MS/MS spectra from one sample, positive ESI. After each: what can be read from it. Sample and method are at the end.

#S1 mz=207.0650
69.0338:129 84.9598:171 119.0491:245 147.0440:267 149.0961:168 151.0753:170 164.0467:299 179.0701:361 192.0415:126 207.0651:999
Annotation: Ion formula C11H11O4+; adduct and structure open. Confidence 1.00. RT 3.0 min.
Peaks: 69.0338 C4H5O+; 119.0491 C8H7O+ loss of C3H4O3; 147.0440 C9H7O2+ loss of C2H4O2; 151.0753 C9H11O2+ loss of C2O2; 164.0467 C9H8O3+•; 179.0701 C10H11O3+ loss of CO; 192.0415 C10H8O4+•; 207.0651 C11H11O4+ precursor

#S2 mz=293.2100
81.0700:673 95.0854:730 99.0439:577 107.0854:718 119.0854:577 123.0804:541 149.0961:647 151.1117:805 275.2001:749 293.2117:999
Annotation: Ion formula C18H29O3+; adduct and structure open. Confidence 1.00. RT 3.1 min.
Peaks: 81.0700 C6H9+; 95.0854 C7H11+; 99.0439 C5H7O2+; 107.0854 C8H11+; 119.0854 C9H11+; 123.0804 C8H11O+; 149.0961 C10H13O+; 151.1117 C10H15O+; 275.2001 C18H27O2+ loss of H2O; 293.2117 C18H29O3+ precursor

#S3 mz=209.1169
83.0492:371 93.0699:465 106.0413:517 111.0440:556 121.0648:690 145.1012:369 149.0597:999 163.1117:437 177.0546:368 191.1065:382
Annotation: Ion formula C12H17O3+; adduct and structure open. Confidence 1.00. RT 3.1 min.
Peaks: 83.0492 C5H7O+; 93.0699 C7H9+; 106.0413 C7H6O+•; 111.0440 C6H7O2+ loss of C6H10O; 121.0648 C8H9O+ loss of C4H8O2; 145.1012 C11H13+ loss of CH2O2 + H2O; 149.0597 C9H9O2+ loss of C3H8O; 163.1117 C11H15O+ loss of CH2O2; 191.1065 C12H15O2+ loss of H2O

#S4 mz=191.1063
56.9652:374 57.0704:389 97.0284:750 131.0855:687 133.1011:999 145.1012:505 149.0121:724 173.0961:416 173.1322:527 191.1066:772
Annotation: Ion formula C12H15O2+; adduct and structure open. Confidence 1.00. RT 3.1 min.
Peaks: 57.0704 C4H9+; 97.0284 C5H5O2+ loss of C7H10; 131.0855 C10H11+ loss of C2H4O2; 133.1011 C10H13+ loss of C2H2O2; 145.1012 C11H13+ loss of CH2O2; 173.0961 C12H13O+ loss of H2O; 191.1066 C12H15O2+ precursor

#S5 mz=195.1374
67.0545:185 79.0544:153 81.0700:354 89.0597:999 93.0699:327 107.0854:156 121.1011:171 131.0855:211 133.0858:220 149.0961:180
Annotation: Ion formula C12H19O2+; adduct and structure open. Confidence 1.00. RT 3.1 min.
Peaks: 67.0545 C5H7+; 79.0544 C6H7+; 81.0700 C6H9+; 93.0699 C7H9+; 107.0854 C8H11+ loss of C4H8O2; 121.1011 C9H13+ loss of C3H6O2; 131.0855 C10H11+ loss of C2H8O2; 149.0961 C10H13O+ loss of C2H6O

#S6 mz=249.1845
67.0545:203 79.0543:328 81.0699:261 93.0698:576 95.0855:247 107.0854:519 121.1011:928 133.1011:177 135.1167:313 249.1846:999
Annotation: Ion formula C16H25O2+; adduct and structure open. Confidence 1.00. RT 3.1 min.
Peaks: 67.0545 C5H7+; 79.0543 C6H7+; 81.0699 C6H9+; 93.0698 C7H9+; 95.0855 C7H11+; 107.0854 C8H11+; 121.1011 C9H13+; 133.1011 C10H13+; 135.1167 C10H15+; 249.1846 C16H25O2+ precursor

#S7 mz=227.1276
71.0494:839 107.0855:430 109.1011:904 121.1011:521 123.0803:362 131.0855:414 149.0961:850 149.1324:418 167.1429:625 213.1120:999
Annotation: Ion formula C12H19O4+; adduct and structure open. Possibly formed in the source. Confidence 1.00. RT 3.1 min.
Peaks: 71.0494 C4H7O+; 107.0855 C8H11+; 109.1011 C8H13+; 121.1011 C9H13+; 123.0803 C8H11O+; 131.0855 C10H11+ loss of C2H8O4; 149.0961 C10H13O+ loss of C2H6O3; 149.1324 C11H17+ loss of CH2O4; 213.1120 C11H17O4+ loss of CH2

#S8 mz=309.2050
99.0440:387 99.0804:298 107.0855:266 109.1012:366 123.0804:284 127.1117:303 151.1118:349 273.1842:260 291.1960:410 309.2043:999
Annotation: Ion formula C18H29O4+; adduct and structure open. Confidence 1.00. RT 3.1 min.
Peaks: 99.0440 C5H7O2+; 99.0804 C6H11O+; 107.0855 C8H11+; 109.1012 C8H13+; 123.0804 C8H11O+; 127.1117 C8H15O+; 151.1118 C10H15O+; 273.1842 C18H25O2+ loss of 2 H2O; 291.1960 C18H27O3+ loss of H2O; 309.2043 C18H29O4+ precursor

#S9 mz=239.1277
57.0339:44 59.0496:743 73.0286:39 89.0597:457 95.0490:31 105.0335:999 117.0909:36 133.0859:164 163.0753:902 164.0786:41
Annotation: C13H19O4+; most likely C13H18O4 as [M+H]+. No structure assigned. Confidence 0.96. RT 3.1 min.
Peaks: 57.0339 C3H5O+; 59.0496 C3H7O+; 89.0597 C4H9O2+; 105.0335 C7H5O+; 133.0859 C6H13O3+; 163.0753 C10H11O2+ loss of C3H8O2
Structure candidates for C13H18O4 [M+H]+, most likely first: 2-[2-(2-methoxyethoxy)ethoxy]-1-phenylethanone, COCCOCCOCC(=O)c1ccccc1, p=0.14; 1-(2-hydroxypropoxy)propan-2-yl benzoate, CC(O)COCC(C)OC(=O)c1ccccc1, p=0.09; other, p=0.77

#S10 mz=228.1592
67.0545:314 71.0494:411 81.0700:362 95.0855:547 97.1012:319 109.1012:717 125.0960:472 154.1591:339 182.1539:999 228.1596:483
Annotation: Ion formula C12H22NO3+; adduct and structure open. Confidence 1.00. RT 3.2 min.
Peaks: 67.0545 C5H7+; 71.0494 C4H7O+; 81.0700 C6H9+; 95.0855 C7H11+; 97.1012 C7H13+; 109.1012 C8H13+; 125.0960 C8H13O+; 154.1591 C10H20N+ loss of C2H2O3; 182.1539 C11H20NO+ loss of CH2O2; 228.1596 C12H22NO3+ precursor

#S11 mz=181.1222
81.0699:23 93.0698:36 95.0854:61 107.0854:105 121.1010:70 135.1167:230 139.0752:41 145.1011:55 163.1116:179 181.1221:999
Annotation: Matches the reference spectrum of Dihydroactinidiolide. Formula C11H16O2, ion [M+H]+, structure CC1(C)CCCC2(C)OC(=O)C=C12. Belongs to Benzofurans. RT 3.2 min.
Peaks: 81.0699 C6H9+; 93.0698 C7H9+ loss of C4H8O2; 95.0854 C7H11+ loss of C4H6O2; 107.0854 C8H11+ loss of C3H6O2; 121.1010 C9H13+ loss of C2H4O2; 135.1167 C10H15+ loss of CH2O2; 139.0752 C8H11O2+ loss of C3H6; 145.1011 C11H13+ loss of 2 H2O; 163.1116 C11H15O+ loss of H2O; 181.1221 C11H17O2+ precursor

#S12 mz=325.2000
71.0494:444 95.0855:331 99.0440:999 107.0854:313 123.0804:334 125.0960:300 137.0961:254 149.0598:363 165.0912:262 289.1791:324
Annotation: C18H29O5+; most likely C18H28O5 as [M+H]+. No structure assigned. Confidence 0.85. RT 3.2 min.
Peaks: 71.0494 C4H7O+; 95.0855 C7H11+; 99.0440 C5H7O2+; 107.0854 C8H11+; 123.0804 C8H11O+; 125.0960 C8H13O+; 137.0961 C9H13O+; 149.0598 C9H9O2+; 165.0912 C10H13O2+; 289.1791 C18H25O3+ loss of 2 H2O
Structure candidates for C18H28O5 [M+H]+, most likely first: Hymeglusin, CC(=CC(=O)O)C=C(C)CC(C)CCCCC1OC(=O)C1CO, p=0.09; CC12CC3OCCCC3OC1CC1OC3CCCOC3CC1O2, p=0.05; other, p=0.86

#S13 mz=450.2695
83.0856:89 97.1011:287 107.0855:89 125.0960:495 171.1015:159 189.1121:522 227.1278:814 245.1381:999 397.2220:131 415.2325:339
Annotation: Tentative composition C21H40NO9+. RT 3.2 min.
Peaks: 83.0856 C6H11+; 97.1011 C7H13+; 107.0855 C8H11+; 125.0960 C8H13O+; 171.1015 C9H15O3+; 189.1121 C9H17O4+; 227.1278 C12H19O4+; 245.1381 C12H21O5+; 397.2220 C21H33O7+ loss of 2 H2O + NH3; 415.2325 C21H35O8+ loss of H2O + NH3

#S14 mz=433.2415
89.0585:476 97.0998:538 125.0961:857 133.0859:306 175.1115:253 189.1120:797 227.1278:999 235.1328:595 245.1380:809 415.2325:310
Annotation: Tentative composition C21H37O9+. RT 3.2 min.
Peaks: 125.0961 C8H13O+; 133.0859 C6H13O3+; 175.1115 C12H15O+; 189.1120 C9H17O4+; 227.1278 C12H19O4+; 235.1328 C14H19O3+; 245.1380 C12H21O5+; 415.2325 C21H35O8+ loss of H2O

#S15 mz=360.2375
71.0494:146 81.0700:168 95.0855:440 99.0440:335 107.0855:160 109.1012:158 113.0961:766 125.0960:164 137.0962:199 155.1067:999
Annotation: C18H34NO6+; most likely C18H30O6 as [M+NH4]+. No structure assigned. Confidence 0.96. RT 3.2 min.
Peaks: 71.0494 C4H7O+; 81.0700 C6H9+; 95.0855 C7H11+; 99.0440 C5H7O2+; 107.0855 C8H11+; 109.1012 C8H13+; 113.0961 C7H13O+; 125.0960 C8H13O+; 137.0962 C9H13O+; 155.1067 C9H15O2+

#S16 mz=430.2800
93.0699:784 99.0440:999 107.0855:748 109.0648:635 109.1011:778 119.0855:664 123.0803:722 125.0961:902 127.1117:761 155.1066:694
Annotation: C22H40NO7+; most likely C22H36O7 as [M+NH4]+. No structure assigned. Confidence 0.95. RT 3.2 min.
Peaks: 93.0699 C7H9+; 99.0440 C5H7O2+; 107.0855 C8H11+; 109.0648 C7H9O+; 109.1011 C8H13+; 119.0855 C9H11+; 123.0803 C8H11O+; 125.0961 C8H13O+; 127.1117 C8H15O+; 155.1066 C9H15O2+

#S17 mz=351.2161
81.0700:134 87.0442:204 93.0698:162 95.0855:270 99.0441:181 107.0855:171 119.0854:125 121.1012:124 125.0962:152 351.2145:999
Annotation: C20H31O5+; most likely C20H30O5 as [M+H]+. No structure assigned. Confidence 0.78. RT 3.2 min.
Peaks: 81.0700 C6H9+; 87.0442 C4H7O2+; 93.0698 C7H9+; 95.0855 C7H11+; 99.0441 C5H7O2+; 107.0855 C8H11+; 119.0854 C9H11+; 121.1012 C9H13+; 125.0962 C8H13O+; 351.2145 C20H31O5+ precursor

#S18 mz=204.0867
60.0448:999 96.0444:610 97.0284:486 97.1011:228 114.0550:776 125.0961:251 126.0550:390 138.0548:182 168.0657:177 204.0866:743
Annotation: Ion formula C8H14NO5+; adduct and structure open. Confidence 1.00. RT 3.2 min.
Peaks: 60.0448 C2H6NO+; 96.0444 C5H6NO+; 97.0284 C5H5O2+; 97.1011 C7H13+; 114.0550 C5H8NO2+ loss of C3H6O3; 126.0550 C6H8NO2+ loss of C2H6O3; 138.0548 C7H8NO2+ loss of CH6O3; 168.0657 C8H10NO3+ loss of 2 H2O; 204.0866 C8H14NO5+ precursor

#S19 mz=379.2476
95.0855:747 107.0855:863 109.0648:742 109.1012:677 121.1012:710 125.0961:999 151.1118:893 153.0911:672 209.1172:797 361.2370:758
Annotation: Tentative composition C22H35O5+. Confidence 0.81. RT 3.2 min.
Peaks: 95.0855 C7H11+; 107.0855 C8H11+; 109.0648 C7H9O+; 109.1012 C8H13+; 121.1012 C9H13+; 125.0961 C8H13O+; 151.1118 C10H15O+; 153.0911 C9H13O2+; 209.1172 C12H17O3+; 361.2370 C22H33O4+ loss of H2O

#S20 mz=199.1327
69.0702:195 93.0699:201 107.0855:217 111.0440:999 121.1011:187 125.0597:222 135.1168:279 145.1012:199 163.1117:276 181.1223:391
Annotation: C11H19O3+; most likely C11H18O3 as [M+H]+. No structure assigned. Confidence 0.94. RT 3.3 min.
Peaks: 69.0702 C5H9+; 93.0699 C7H9+; 107.0855 C8H11+ loss of C3H8O3; 111.0440 C6H7O2+ loss of C5H12O; 121.1011 C9H13+ loss of C2H6O3; 125.0597 C7H9O2+ loss of C4H10O; 135.1168 C10H15+ loss of CH2O2 + H2O; 145.1012 C11H13+ loss of 3 H2O; 163.1117 C11H15O+ loss of 2 H2O; 181.1223 C11H17O2+ loss of H2O

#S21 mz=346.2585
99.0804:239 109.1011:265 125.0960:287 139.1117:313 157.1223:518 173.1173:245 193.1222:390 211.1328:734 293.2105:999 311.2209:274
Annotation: C18H36NO5+; most likely C18H32O5 as [M+NH4]+. No structure assigned. Confidence 0.99. RT 3.3 min.
Peaks: 99.0804 C6H11O+; 109.1011 C8H13+; 125.0960 C8H13O+; 139.1117 C9H15O+; 157.1223 C9H17O2+; 173.1173 C9H17O3+; 293.2105 C18H29O3+ loss of 2 H2O + NH3; 311.2209 C18H31O4+ loss of H2O + NH3

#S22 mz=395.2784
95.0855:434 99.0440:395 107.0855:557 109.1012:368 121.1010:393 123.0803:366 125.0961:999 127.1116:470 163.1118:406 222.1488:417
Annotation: Ion formula C23H39O5+; adduct and structure open. Confidence 0.98. RT 3.3 min.
Peaks: 95.0855 C7H11+; 99.0440 C5H7O2+; 107.0855 C8H11+; 109.1012 C8H13+; 121.1010 C9H13+; 123.0803 C8H11O+; 125.0961 C8H13O+; 127.1116 C8H15O+; 163.1118 C11H15O+

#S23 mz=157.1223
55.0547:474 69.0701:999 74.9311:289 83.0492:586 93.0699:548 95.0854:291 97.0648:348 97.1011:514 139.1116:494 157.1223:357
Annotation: Ion formula C9H17O2+; adduct and structure open. Confidence 1.00. Possibly an in-source product of S21. RT 3.3 min.
Peaks: 55.0547 C4H7+; 69.0701 C5H9+ loss of C4H8O2; 83.0492 C5H7O+ loss of C4H10O; 93.0699 C7H9+ loss of C2H8O2; 95.0854 C7H11+ loss of C2H6O2; 97.0648 C6H9O+ loss of C3H8O; 97.1011 C7H13+ loss of C2H4O2; 139.1116 C9H15O+ loss of H2O; 157.1223 C9H17O2+ precursor

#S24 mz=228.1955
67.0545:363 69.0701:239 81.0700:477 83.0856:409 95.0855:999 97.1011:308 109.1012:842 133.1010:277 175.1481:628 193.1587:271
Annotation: Ion formula C13H26NO2+; adduct and structure open. Class: Fatty Acyls. Confidence 1.00. RT 3.3 min.
Peaks: 67.0545 C5H7+; 69.0701 C5H9+; 81.0700 C6H9+; 83.0856 C6H11+; 95.0855 C7H11+; 97.1011 C7H13+; 109.1012 C8H13+; 133.1010 C10H13+ loss of C3H13NO2; 175.1481 C13H19+ loss of 2 H2O + NH3; 193.1587 C13H21O+ loss of H2O + NH3

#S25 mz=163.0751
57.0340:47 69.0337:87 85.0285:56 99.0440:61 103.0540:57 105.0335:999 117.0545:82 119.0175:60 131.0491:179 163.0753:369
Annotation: Ion formula C10H11O2+; adduct and structure open. Possibly formed in the source. Confidence 1.00. RT 3.3 min.
Peaks: 57.0340 C3H5O+; 69.0337 C4H5O+ loss of C6H6O; 85.0285 C4H5O2+ loss of C6H6; 99.0440 C5H7O2+ loss of C5H4; 103.0540 C8H7+ loss of C2H4O2; 105.0335 C7H5O+ loss of C3H6O; 131.0491 C9H7O+ loss of CH4O; 163.0753 C10H11O2+ precursor

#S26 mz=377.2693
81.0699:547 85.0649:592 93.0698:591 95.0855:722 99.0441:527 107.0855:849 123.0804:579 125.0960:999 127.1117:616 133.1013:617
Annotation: Tentative composition C23H37O4+. Confidence 0.81. RT 3.4 min.
Peaks: 81.0699 C6H9+; 85.0649 C5H9O+; 93.0698 C7H9+; 95.0855 C7H11+; 99.0441 C5H7O2+; 107.0855 C8H11+; 123.0804 C8H11O+; 125.0960 C8H13O+; 127.1117 C8H15O+; 133.1013 C10H13+

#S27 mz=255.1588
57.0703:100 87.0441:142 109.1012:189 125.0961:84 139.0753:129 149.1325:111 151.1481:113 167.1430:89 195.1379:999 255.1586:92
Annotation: Ion formula C14H23O4+; adduct and structure open. Confidence 0.99. RT 3.4 min.
Peaks: 57.0703 C4H9+; 87.0441 C4H7O2+; 109.1012 C8H13+; 125.0961 C8H13O+; 139.0753 C8H11O2+; 149.1325 C11H17+; 151.1481 C11H19+; 167.1430 C11H19O+ loss of C3H4O3; 195.1379 C12H19O2+ loss of C2H4O2; 255.1586 C14H23O4+ precursor

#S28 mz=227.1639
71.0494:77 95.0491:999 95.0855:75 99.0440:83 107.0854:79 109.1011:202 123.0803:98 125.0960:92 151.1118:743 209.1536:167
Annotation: C13H23O3+; most likely C13H22O3 as [M+H]+. No structure assigned. Confidence 0.92. RT 3.4 min.
Peaks: 71.0494 C4H7O+; 95.0491 C6H7O+; 95.0855 C7H11+; 99.0440 C5H7O2+; 107.0854 C8H11+; 109.1011 C8H13+; 123.0803 C8H11O+; 125.0960 C8H13O+; 151.1118 C10H15O+ loss of C3H8O2; 209.1536 C13H21O2+ loss of H2O

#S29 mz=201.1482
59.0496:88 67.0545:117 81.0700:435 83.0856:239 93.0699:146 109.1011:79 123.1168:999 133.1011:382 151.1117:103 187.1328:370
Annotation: C11H21O3+; most likely C11H20O3 as [M+H]+. No structure assigned. Class: Fatty Acyls. Confidence 0.98. RT 3.4 min.
Peaks: 59.0496 C3H7O+; 67.0545 C5H7+; 81.0700 C6H9+; 83.0856 C6H11+; 93.0699 C7H9+; 109.1011 C8H13+ loss of C3H8O3; 123.1168 C9H15+ loss of C2H6O3; 133.1011 C10H13+ loss of CH8O3; 151.1117 C10H15O+ loss of CH6O2; 187.1328 C10H19O3+ loss of CH2
Structure candidates for C11H20O3 [M+H]+, most likely first: Methyl 9-oxodecanoate, COC(=O)CCCCCCCC(C)=O, p=0.43; methyl (2S,4S,6R)-2,4,6-trimethyl-7-oxoheptanoate, COC(=O)C(C)CC(C)CC(C)C=O, p=0.05; other, p=0.52

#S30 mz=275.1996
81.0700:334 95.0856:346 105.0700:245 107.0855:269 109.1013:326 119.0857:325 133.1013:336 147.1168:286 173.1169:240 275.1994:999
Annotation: Ion formula C18H27O2+; adduct and structure open. Class: Fatty Acyls. Confidence 1.00. RT 3.4 min.
Peaks: 81.0700 C6H9+; 95.0856 C7H11+; 105.0700 C8H9+; 107.0855 C8H11+; 109.1013 C8H13+; 119.0857 C9H11+; 133.1013 C10H13+; 147.1168 C11H15+; 275.1994 C18H27O2+ precursor

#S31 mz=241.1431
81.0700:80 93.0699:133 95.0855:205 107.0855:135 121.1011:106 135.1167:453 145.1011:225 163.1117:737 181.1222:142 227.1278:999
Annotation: C13H21O4+; most likely C13H20O4 as [M+H]+. No structure assigned. Confidence 0.99. RT 3.4 min.
Peaks: 81.0700 C6H9+; 93.0699 C7H9+; 95.0855 C7H11+; 107.0855 C8H11+; 121.1011 C9H13+; 135.1167 C10H15+; 145.1011 C11H13+ loss of C2H8O4; 163.1117 C11H15O+ loss of C2H6O3; 181.1222 C11H17O2+ loss of C2H4O2; 227.1278 C12H19O4+ loss of CH2

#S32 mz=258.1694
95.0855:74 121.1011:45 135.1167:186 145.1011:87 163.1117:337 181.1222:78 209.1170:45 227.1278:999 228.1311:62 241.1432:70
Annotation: Ion formula C13H24NO4+; adduct and structure open. Confidence 1.00. RT 3.4 min.
Peaks: 95.0855 C7H11+; 121.1011 C9H13+; 135.1167 C10H15+; 145.1011 C11H13+; 163.1117 C11H15O+ loss of C2H9NO3; 181.1222 C11H17O2+ loss of C2H7NO2; 209.1170 C12H17O3+ loss of CH7NO; 227.1278 C12H19O4+ loss of CH5N; 241.1432 C13H21O4+ loss of NH3

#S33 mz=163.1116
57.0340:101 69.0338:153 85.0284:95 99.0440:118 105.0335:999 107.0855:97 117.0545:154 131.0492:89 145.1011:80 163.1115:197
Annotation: Ion formula C11H15O+; adduct and structure open. Confidence 1.00. RT 3.4 min.
Peaks: 57.0340 C3H5O+; 69.0338 C4H5O+ loss of C7H10; 105.0335 C7H5O+ loss of C4H10; 107.0855 C8H11+ loss of C3H4O; 145.1011 C11H13+ loss of H2O; 163.1115 C11H15O+ precursor

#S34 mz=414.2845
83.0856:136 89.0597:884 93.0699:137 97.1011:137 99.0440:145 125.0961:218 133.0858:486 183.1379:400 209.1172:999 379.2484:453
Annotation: C22H40NO6+; most likely C22H36O6 as [M+NH4]+. No structure assigned. Confidence 0.97. RT 3.5 min.
Peaks: 83.0856 C6H11+; 93.0699 C7H9+; 97.1011 C7H13+; 99.0440 C5H7O2+; 125.0961 C8H13O+; 183.1379 C11H19O2+; 209.1172 C12H17O3+; 379.2484 C22H35O5+ loss of H2O + NH3

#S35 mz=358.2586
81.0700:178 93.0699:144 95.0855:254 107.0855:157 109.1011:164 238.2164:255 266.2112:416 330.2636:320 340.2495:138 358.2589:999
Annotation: Ion formula C19H36NO5+; adduct and structure open. Confidence 0.99. RT 3.5 min.
Peaks: 81.0700 C6H9+; 93.0699 C7H9+; 95.0855 C7H11+; 107.0855 C8H11+; 109.1011 C8H13+; 238.2164 C15H28NO+; 266.2112 C16H28NO2+ loss of C3H8O3; 330.2636 C18H36NO4+ loss of CO; 340.2495 C19H34NO4+ loss of H2O; 358.2589 C19H36NO5+ precursor

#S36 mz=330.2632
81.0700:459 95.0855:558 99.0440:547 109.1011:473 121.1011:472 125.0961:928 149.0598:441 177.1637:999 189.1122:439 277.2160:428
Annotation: C18H36NO4+; most likely C18H32O4 as [M+NH4]+. No structure assigned. Confidence 0.98. RT 3.5 min.
Peaks: 81.0700 C6H9+; 95.0855 C7H11+; 99.0440 C5H7O2+; 109.1011 C8H13+; 121.1011 C9H13+; 125.0961 C8H13O+; 149.0598 C9H9O2+; 177.1637 C13H21+; 189.1122 C9H17O4+; 277.2160 C18H29O2+ loss of 2 H2O + NH3

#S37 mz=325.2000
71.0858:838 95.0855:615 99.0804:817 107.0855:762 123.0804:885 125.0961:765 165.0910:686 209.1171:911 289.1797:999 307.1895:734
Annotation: Ion formula C18H29O5+; adduct and structure open. Confidence 0.96. RT 3.5 min.
Peaks: 71.0858 C5H11+; 95.0855 C7H11+; 99.0804 C6H11O+; 107.0855 C8H11+; 123.0804 C8H11O+; 125.0961 C8H13O+; 165.0910 C10H13O2+; 209.1171 C12H17O3+; 289.1797 C18H25O3+ loss of 2 H2O; 307.1895 C18H27O4+ loss of H2O

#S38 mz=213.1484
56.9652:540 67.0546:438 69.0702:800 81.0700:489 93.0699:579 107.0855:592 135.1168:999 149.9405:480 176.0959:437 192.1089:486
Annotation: Ion formula C12H21O3+; adduct and structure open. Confidence 1.00. RT 3.5 min.
Peaks: 67.0546 C5H7+; 69.0702 C5H9+; 81.0700 C6H9+; 93.0699 C7H9+; 107.0855 C8H11+; 135.1168 C10H15+ loss of C2H6O3

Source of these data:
Source given for the study: environmental samples
Mass spectrometer: Q Exactive
Preparation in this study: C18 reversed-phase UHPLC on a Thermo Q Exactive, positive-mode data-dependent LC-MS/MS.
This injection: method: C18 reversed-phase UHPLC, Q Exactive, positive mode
Title: EMP 500 Metabolomics
